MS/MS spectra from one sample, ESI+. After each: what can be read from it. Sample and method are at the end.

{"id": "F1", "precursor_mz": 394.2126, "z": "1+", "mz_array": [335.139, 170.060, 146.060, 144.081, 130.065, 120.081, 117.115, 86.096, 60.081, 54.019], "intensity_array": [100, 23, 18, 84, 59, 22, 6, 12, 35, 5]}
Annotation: Ion C23H28N3O3+, likely [M]+ of C23H28N3O3; structure open. Likely class: Carboxylic acids and derivatives. Elutes at 3.0 min.
Assigned peaks: 335.139 C20H19N2O3+ loss of C3H9N; 170.060 C11H8NO+; 146.060 C9H8NO+; 144.081 C10H10N+; 130.065 C9H8N+; 120.081 C8H10N+; 86.096 C5H12N+; 60.081 C3H10N+
Chance of each structure for C23H28N3O3 [M]+: C[N+](C)(C)C(Cc1c[nH]c2ccccc12)C(=O)NC(Cc1ccccc1)C(=O)O (in silico): 0.21; other: 0.79

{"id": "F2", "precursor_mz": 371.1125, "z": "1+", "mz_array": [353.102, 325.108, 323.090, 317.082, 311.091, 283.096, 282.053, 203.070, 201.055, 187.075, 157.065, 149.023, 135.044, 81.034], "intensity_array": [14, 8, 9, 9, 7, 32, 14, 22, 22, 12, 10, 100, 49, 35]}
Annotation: The ion is C20H19O7+. Likely class: Furanoid lignans. Elutes at 3.0 min.
Assigned peaks: 353.102 C20H17O6+ loss of H2O; 325.108 C19H17O5+ loss of CH2O2; 323.090 C19H15O5+ loss of CH4O2; 311.091 C18H15O5+ loss of C2H4O2; 283.096 C17H15O4+ loss of C3H4O3; 282.053 C16H10O5+•; 203.070 C12H11O3+ loss of C8H8O4; 201.055 C12H9O3+ loss of C8H10O4; 187.075 C12H11O2+ loss of C8H8O5; 157.065 C11H9O+; 149.023 C8H5O3+; 135.044 C8H7O2+; 81.034 C5H5O+

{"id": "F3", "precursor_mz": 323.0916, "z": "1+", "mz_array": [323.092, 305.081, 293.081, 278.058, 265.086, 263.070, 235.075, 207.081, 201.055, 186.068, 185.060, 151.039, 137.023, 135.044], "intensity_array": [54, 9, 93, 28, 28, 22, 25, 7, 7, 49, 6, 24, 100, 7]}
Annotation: The ion is C19H15O5+. Elutes at 3.0 min.
Assigned peaks: 323.092 C19H15O5+ precursor; 305.081 C19H13O4+ loss of H2O; 293.081 C18H13O4+ loss of CH2O; 278.058 C17H10O4+•; 265.086 C17H13O3+ loss of C2H2O2; 263.070 C17H11O3+ loss of C2H4O2; 235.075 C16H11O2+ loss of C3H4O3; 207.081 C15H11O+ loss of C4H4O4; 201.055 C12H9O3+ loss of C7H6O2; 186.068 C12H10O2+•; 185.060 C12H9O2+ loss of C7H6O3; 151.039 C8H7O3+ loss of C11H8O2; 137.023 C7H5O3+ loss of C12H10O2; 135.044 C8H7O2+ loss of C11H8O3

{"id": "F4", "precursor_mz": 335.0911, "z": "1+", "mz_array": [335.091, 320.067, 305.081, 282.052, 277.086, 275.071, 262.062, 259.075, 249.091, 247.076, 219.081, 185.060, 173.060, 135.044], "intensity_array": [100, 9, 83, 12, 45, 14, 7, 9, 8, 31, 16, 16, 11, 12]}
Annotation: The ion is C20H15O5+. Elutes at 3.0 min.
Assigned peaks: 335.091 C20H15O5+ precursor; 320.067 C19H12O5+•; 305.081 C19H13O4+ loss of CH2O; 282.052 C16H10O5+•; 277.086 C18H13O3+ loss of C2H2O2; 275.071 C18H11O3+ loss of C2H4O2; 259.075 C18H11O2+ loss of C2H4O3; 249.091 C17H13O2+ loss of C3H2O3; 247.076 C17H11O2+ loss of C3H4O3; 219.081 C16H11O+ loss of C4H4O4; 185.060 C12H9O2+ loss of C8H6O3; 173.060 C11H9O2+ loss of C9H6O3; 135.044 C8H7O2+

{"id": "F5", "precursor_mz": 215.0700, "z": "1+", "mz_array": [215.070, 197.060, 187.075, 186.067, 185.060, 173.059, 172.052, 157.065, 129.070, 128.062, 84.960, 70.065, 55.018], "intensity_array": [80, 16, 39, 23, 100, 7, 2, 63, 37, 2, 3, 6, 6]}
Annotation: The ion is C13H11O3+. Elutes at 3.0 min.
Assigned peaks: 215.070 C13H11O3+ precursor; 197.060 C13H9O2+ loss of H2O; 187.075 C12H11O2+ loss of CO; 186.067 C12H10O2+•; 185.060 C12H9O2+ loss of CH2O; 173.059 C11H9O2+ loss of C2H2O; 157.065 C11H9O+ loss of C2H2O2; 129.070 C10H9+ loss of C3H2O3; 55.018 C3H3O+ loss of C10H8O2

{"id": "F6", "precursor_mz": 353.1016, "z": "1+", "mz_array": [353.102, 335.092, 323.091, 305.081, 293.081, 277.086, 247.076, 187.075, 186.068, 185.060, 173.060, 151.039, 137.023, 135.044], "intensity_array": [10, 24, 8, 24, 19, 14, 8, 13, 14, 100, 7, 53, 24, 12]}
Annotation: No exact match. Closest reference: Sesamin, c1cc2c(cc1C1OCC3C(c4ccc5c(c4)OCO5)OCC13)OCO2 ([M+H-H2O]+ 337.1071), shifted by +15.9949 (+O). 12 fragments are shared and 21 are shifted. That gives C20H17O6+. The link is tentative. Elutes at 3.0 min.
Assigned peaks: 353.102 C20H17O6+ precursor; 335.092 C20H15O5+ loss of H2O; 323.091 C19H15O5+ loss of CH2O; 305.081 C19H13O4+ loss of CH4O2; 293.081 C18H13O4+ loss of C2H4O2; 277.086 C18H13O3+ loss of C2H4O3; 247.076 C17H11O2+ loss of C3H6O4; 187.075 C12H11O2+ loss of C8H6O4; 185.060 C12H9O2+ loss of C8H8O4; 173.060 C11H9O2+ loss of C9H8O4; 151.039 C8H7O3+; 135.044 C8H7O2+

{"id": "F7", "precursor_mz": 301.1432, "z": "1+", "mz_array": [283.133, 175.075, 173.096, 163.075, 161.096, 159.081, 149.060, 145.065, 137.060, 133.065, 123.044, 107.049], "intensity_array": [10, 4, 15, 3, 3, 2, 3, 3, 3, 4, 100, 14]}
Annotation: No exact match. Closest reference: Enterodiol, OCC(Cc1cccc(O)c1)C(CO)Cc1cccc(O)c1 ([M+H-H2O]+ 285.1485), shifted by +15.9949 (+O). 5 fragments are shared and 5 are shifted. That gives C18H21O4+. Suggests an extra oxygen (hydroxylated or oxidized form). Treat the relationship as a lead only. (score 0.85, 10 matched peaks). Elutes at 3.0 min.
Assigned peaks: 283.133 C18H19O3+ loss of H2O; 175.075 C11H11O2+ loss of C7H10O2; 173.096 C12H13O+ loss of C6H8O3; 163.075 C10H11O2+ loss of C8H10O2; 161.096 C11H13O+ loss of C7H8O3; 159.081 C11H11O+ loss of C7H10O3; 149.060 C9H9O2+ loss of C9H12O2; 145.065 C10H9O+ loss of C8H12O3; 137.060 C8H9O2+ loss of C10H12O2; 133.065 C9H9O+ loss of C9H12O3; 123.044 C7H7O2+ loss of C11H14O2; 107.049 C7H7O+ loss of C11H14O3

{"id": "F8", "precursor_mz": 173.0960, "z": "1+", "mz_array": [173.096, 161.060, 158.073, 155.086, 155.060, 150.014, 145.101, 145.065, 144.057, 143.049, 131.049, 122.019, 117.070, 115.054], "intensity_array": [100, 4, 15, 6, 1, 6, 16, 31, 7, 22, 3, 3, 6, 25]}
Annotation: The ion is C12H13O+. Elutes at 3.1 min.
Assigned peaks: 173.096 C12H13O+ precursor; 158.073 C11H10O+•; 155.086 C12H11+ loss of H2O; 145.101 C11H13+ loss of CO; 145.065 C10H9O+ loss of C2H4; 144.057 C10H8O+•; 143.049 C10H7O+ loss of C2H6; 131.049 C9H7O+ loss of C3H6; 117.070 C9H9+ loss of C3H4O; 115.054 C9H7+ loss of C3H6O

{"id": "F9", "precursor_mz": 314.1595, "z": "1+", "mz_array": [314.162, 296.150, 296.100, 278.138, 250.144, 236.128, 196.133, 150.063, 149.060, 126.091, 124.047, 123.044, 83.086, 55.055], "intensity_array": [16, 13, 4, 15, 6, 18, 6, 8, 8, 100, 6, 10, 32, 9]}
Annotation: The ion is C15H24NO6+. Likely class: Carboxylic acids and derivatives. Elutes at 3.1 min.
Assigned peaks: 314.162 C15H24NO6+ precursor; 296.150 C15H22NO5+ loss of H2O; 278.138 C15H20NO4+ loss of 2 H2O; 250.144 C14H20NO3+ loss of CH2O2 + H2O; 236.128 C13H18NO3+ loss of C2H6O3; 196.133 C11H18NO2+ loss of C4H6O4; 149.060 C9H9O2+ loss of C6H15NO4; 126.091 C7H12NO+ loss of C8H12O5; 123.044 C7H7O2+ loss of C8H17NO4; 83.086 C6H11+; 55.055 C4H7+

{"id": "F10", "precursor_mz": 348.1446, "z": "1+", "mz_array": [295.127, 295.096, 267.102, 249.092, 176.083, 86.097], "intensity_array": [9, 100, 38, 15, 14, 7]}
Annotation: Ion C18H22NO6+, likely [M+NH4]+ of C18H18O6; structure open. Elutes at 3.1 min.
Assigned peaks: 295.096 C18H15O4+ loss of 2 H2O + NH3; 267.102 C17H15O3+ loss of CH7NO3; 249.092 C17H13O2+ loss of CH9NO4; 176.083 C11H12O2+•

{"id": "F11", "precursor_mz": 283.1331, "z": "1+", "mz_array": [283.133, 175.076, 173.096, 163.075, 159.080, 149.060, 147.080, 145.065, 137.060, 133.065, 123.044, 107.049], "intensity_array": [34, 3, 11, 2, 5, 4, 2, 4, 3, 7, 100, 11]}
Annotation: The ion is C18H19O3+. Elutes at 3.1 min.
Assigned peaks: 283.133 C18H19O3+ precursor; 173.096 C12H13O+ loss of C6H6O2; 159.080 C11H11O+ loss of C7H8O2; 133.065 C9H9O+ loss of C9H10O2; 123.044 C7H7O2+ loss of C11H12O; 107.049 C7H7O+ loss of C11H12O2

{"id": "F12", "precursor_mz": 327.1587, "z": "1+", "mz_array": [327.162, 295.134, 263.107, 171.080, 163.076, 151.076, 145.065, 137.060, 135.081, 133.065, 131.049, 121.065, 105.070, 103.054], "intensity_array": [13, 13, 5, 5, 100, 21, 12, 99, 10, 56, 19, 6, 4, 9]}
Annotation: The ion is C20H23O4+. Elutes at 3.1 min.
Assigned peaks: 327.162 C20H23O4+ precursor; 295.134 C19H19O3+ loss of CH4O; 263.107 C18H15O2+ loss of C2H8O2; 171.080 C12H11O+ loss of C8H12O3; 163.076 C10H11O2+ loss of C10H12O2; 151.076 C9H11O2+ loss of C11H12O2; 145.065 C10H9O+ loss of C10H14O3; 137.060 C8H9O2+ loss of C12H14O2; 135.081 C9H11O+ loss of C11H12O3; 133.065 C9H9O+ loss of C11H14O3; 131.049 C9H7O+ loss of C11H16O3; 121.065 C8H9O+; 105.070 C8H9+; 103.054 C8H7+
Chance of each structure: Secoisolariciresinol, COc1cc(CC(CO)C(CO)Cc2ccc(O)c(OC)c2)ccc1O as [M+H-2H2O]+: 0.30; COc1ccc2c(c1)CC(C1COc3ccc(OC)cc3C1)CO2 as [M+H]+: 0.03; other: 0.67

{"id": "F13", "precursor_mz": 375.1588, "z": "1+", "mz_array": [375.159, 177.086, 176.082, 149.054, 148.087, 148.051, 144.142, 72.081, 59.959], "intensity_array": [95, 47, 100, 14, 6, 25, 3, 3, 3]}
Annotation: No annotation. Elutes at 3.2 min.

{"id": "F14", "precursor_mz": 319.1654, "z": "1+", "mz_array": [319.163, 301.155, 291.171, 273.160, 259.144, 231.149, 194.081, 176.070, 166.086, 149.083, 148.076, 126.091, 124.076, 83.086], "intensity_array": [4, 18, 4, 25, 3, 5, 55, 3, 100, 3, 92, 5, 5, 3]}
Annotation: Ion C17H23N2O4+, likely [M+H]+ of C17H22N2O4; structure open. Elutes at 3.2 min.
Assigned peaks: 319.163 C17H23N2O4+ precursor; 301.155 C17H21N2O3+ loss of H2O; 291.171 C16H23N2O3+ loss of CO; 273.160 C16H21N2O2+ loss of CH2O2; 231.149 C14H19N2O+ loss of C3H4O3; 194.081 C10H12NO3+ loss of C7H11NO; 166.086 C9H12NO2+ loss of C8H11NO2; 148.076 C9H10NO+ loss of C8H13NO3; 126.091 C7H12NO+ loss of C10H11NO3; 124.076 C7H10NO+ loss of C10H13NO3

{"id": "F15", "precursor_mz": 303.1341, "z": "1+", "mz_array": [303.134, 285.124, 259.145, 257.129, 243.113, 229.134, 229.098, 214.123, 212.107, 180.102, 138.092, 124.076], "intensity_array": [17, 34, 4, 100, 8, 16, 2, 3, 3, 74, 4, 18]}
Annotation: Ion C16H19N2O4+, likely [M+H]+ of C16H18N2O4; structure open. Elutes at 3.2 min.
Assigned peaks: 303.134 C16H19N2O4+ precursor; 285.124 C16H17N2O3+ loss of H2O; 257.129 C15H17N2O2+ loss of CH2O2; 243.113 C14H15N2O2+ loss of C2H4O2; 229.134 C14H17N2O+ loss of C2H2O3; 180.102 C10H14NO2+ loss of C6H5NO2; 124.076 C7H10NO+ loss of C9H9NO3
Chance of each structure for C16H18N2O4 [M+H]+: C=CC1=C(C)C(=CC2=C(C)C(CCC(=O)O)C(=O)N2)NC1=O: 0.17; other: 0.83

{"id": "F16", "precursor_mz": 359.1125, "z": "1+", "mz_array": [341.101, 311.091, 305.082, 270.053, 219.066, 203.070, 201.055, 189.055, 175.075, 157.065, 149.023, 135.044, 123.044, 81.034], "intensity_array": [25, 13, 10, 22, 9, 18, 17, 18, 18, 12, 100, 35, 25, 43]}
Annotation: The ion is C19H19O7+. Elutes at 3.2 min.
Assigned peaks: 311.091 C18H15O5+ loss of CH4O2; 305.082 C19H13O4+ loss of 3 H2O; 270.053 C15H10O5+•; 219.066 C12H11O4+ loss of C7H8O3; 203.070 C12H11O3+ loss of C7H8O4; 201.055 C12H9O3+ loss of C7H10O4; 189.055 C11H9O3+ loss of C8H10O4; 175.075 C11H11O2+ loss of C8H8O5; 157.065 C11H9O+; 149.023 C8H5O3+; 135.044 C8H7O2+; 123.044 C7H7O2+; 81.034 C5H5O+

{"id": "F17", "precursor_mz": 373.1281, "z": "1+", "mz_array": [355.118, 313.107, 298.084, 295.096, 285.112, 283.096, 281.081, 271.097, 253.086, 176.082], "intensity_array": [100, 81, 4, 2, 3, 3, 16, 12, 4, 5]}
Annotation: Ion C20H21O7+, likely [M+H]+ of C20H20O7; structure open. Elutes at 3.2 min.
Assigned peaks: 355.118 C20H19O6+ loss of H2O; 313.107 C18H17O5+ loss of C2H4O2; 281.081 C17H13O4+ loss of C3H8O3; 271.097 C16H15O4+ loss of C4H6O3

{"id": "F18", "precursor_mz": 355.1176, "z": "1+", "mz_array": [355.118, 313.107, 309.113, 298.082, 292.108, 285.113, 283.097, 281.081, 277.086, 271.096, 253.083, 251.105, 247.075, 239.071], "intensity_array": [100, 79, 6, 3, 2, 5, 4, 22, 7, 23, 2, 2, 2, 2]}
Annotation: The ion is C20H19O6+. Elutes at 3.2 min.
Assigned peaks: 355.118 C20H19O6+ precursor; 313.107 C18H17O5+ loss of C2H2O; 309.113 C19H17O4+ loss of CH2O2; 285.113 C17H17O4+ loss of C3H2O2; 283.097 C17H15O4+ loss of C3H4O2; 281.081 C17H13O4+ loss of C3H6O2; 277.086 C18H13O3+ loss of C2H6O3; 271.096 C16H15O4+ loss of C4H4O2
Chance of each structure for C20H18O6 [M+H]+: Triacetyl resveratrol, CC(=O)Oc1ccc(C=Cc2cc(OC(C)=O)cc(OC(C)=O)c2)cc1: 0.11; COc1cc(C=CC=O)cc(-c2cc(C=CC=O)cc(OC)c2O)c1O: 0.07; COc1cc(-c2oc3c(OC)cc(C=CCO)cc3c2C=O)ccc1O: 0.04; other: 0.78

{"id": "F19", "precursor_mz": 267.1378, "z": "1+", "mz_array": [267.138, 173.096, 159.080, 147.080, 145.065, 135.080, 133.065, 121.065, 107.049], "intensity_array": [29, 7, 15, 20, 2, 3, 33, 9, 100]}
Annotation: The ion is C18H19O2+. Elutes at 3.3 min.
Assigned peaks: 267.138 C18H19O2+ precursor; 173.096 C12H13O+ loss of C6H6O; 159.080 C11H11O+ loss of C7H8O; 147.080 C10H11O+ loss of C8H8O; 133.065 C9H9O+ loss of C9H10O; 121.065 C8H9O+ loss of C10H10O; 107.049 C7H7O+ loss of C11H12O

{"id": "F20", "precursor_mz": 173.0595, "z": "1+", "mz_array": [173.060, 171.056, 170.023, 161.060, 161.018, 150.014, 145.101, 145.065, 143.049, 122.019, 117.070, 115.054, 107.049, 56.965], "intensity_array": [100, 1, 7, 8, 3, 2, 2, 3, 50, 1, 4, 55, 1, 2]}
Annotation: The ion is C11H9O2+. Elutes at 3.3 min.
Assigned peaks: 145.065 C10H9O+ loss of CO; 143.049 C10H7O+ loss of CH2O; 117.070 C9H9+ loss of C2O2; 115.054 C9H7+ loss of C2H2O2

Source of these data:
Source: Homo sapiens
Acquired on: Q Exactive
Material: feces
Time: 14 days after diet start
Treatment: Rox diet
Clinical group: rheumatoid arthritis
Data set: Pilot Data - Human Rheumatoid arthritis
Tags: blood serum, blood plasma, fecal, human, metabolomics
